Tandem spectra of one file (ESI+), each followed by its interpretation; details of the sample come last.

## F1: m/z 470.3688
470.3683 100 precursor
453.3438 39 C23H49O8+
327.2016 18 C14H31O8+
74.0982 17
389.3426 9
453.1660 8
133.0863 8 C6H13O3+
102.1279 6
417.3476 5
435.3420 5
Call: Likely formula C23H48O8 ([M+NH4]+, ion C23H52NO8+). Eluted at 0.9 min.
Possible structures for C23H48O8 [M+NH4]+ (probability): CCCCCCCCCOCCOCCOCCOCCOCCOCCOCCO: 45% | something else: 55%

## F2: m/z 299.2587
281.2488 100 C18H33O2+
299.2593 30 precursor
186.9985 14
263.2378 11 C18H31O+
130.9367 11
239.1325 10
245.2243 10
243.0640 7
161.1292 7
125.1312 6
Call: Likely formula C18H34O3 ([M+H]+, ion C18H35O3+). Eluted at 1.0 min.
Possible structures for C18H34O3 [M+H]+ (probability): 10-Oxooctadecanoic acid, CCCCCCCCC(=O)CCCCCCCCC(=O)O: 16% | FA 18:1+1O, CCCCCCCCC1OC1CCCCCCCC(=O)O: 7% | 9-Oxooctadecanoic acid, CCCCCCCCCC(=O)CCCCCCCC(=O)O: 4% | 8-oxo-octadecanoic acid, CCCCCCCCCCC(=O)CCCCCCC(=O)O: 4% | something else: 69%

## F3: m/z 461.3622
461.3626 100 precursor
443.3524 91 C29H47O3+
177.0535 30
419.3506 15 C27H47O3+
425.3395 14 C29H45O2+
149.0591 13 C9H9O2+
179.0693 9
217.1221 4 C14H17O2+
401.3397 4
159.0817 4
Call: Ion formula C29H49O4+; adduct and structure open. Class: Prenol lipids. Eluted at 4.4 min.
Possible structures for C29H48O4 [M+H]+ (probability): Cc1c(C)c2c(c(C(=O)O)c1O)CCC(C)(CCCC(C)CCCC(C)CCCC(C)C)O2: 27% | Cc1c(O)c(C)c(C(=O)O)c2c1CCC(C)(CCCC(C)CCCC(C)CCCC(C)C)O2: 23% | Cc1c(O)c(C(=O)O)c(C)c2c1CCC(C)(CCCC(C)CCCC(C)CCCC(C)C)O2 (in silico): 5% | CCCCCCCCCCCCCCCCC1(C)CCc2c(c(C)c(C)c(O)c2C(=O)O)O1: 4% | something else: 41%

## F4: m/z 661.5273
661.5274 100 precursor
184.0742 54 C5H15NO4P+
Call: Likely formula C36H73N2O6P ([M+H]+, ion C36H74N2O6P+). Eluted at 4.6 min.

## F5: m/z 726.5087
184.0733 100 C5H15NO4P+
697.5240 56
685.2276 29
185.0758 16
638.4454 15 C40H63O4P+•
88.1134 14
697.5545 7
514.4620 6 C34H60NO2+
709.4165 5
644.2897 5
Call: phosphatidylcholine; PC 32:4; C40H72NO8P; [M+H]+. Eluted at 5.0 min.

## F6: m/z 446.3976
165.0909 100 C10H13O2+
428.3904 67 C29H50NO+
429.3714 45 C29H49O2+
308.3051 8
418.3810 6
307.3039 5
139.0740 4
205.1235 4
400.3704 3
137.0927 3
Call: Ion C29H52NO2+; neutral C29H51NO2, RDBE 5; structure open. Eluted at 5.0 min.

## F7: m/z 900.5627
623.5030 100
900.5719 32 precursor
842.5908 25
883.5293 17 C47H80O13P+
840.4802 3
Call: phosphatidylinositol; PI 38:6; C47H79O13P; [M+NH4]+. Eluted at 5.2 min.

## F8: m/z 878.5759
601.5186 100 C39H69O4+
878.5717 33 precursor
861.5470 14 C45H82O13P+
Call: Likely formula C45H81O13P ([M+NH4]+, ion C45H85NO13P+). Eluted at 5.5 min.

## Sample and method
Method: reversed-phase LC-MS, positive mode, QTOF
Run type: pooled QC
Study: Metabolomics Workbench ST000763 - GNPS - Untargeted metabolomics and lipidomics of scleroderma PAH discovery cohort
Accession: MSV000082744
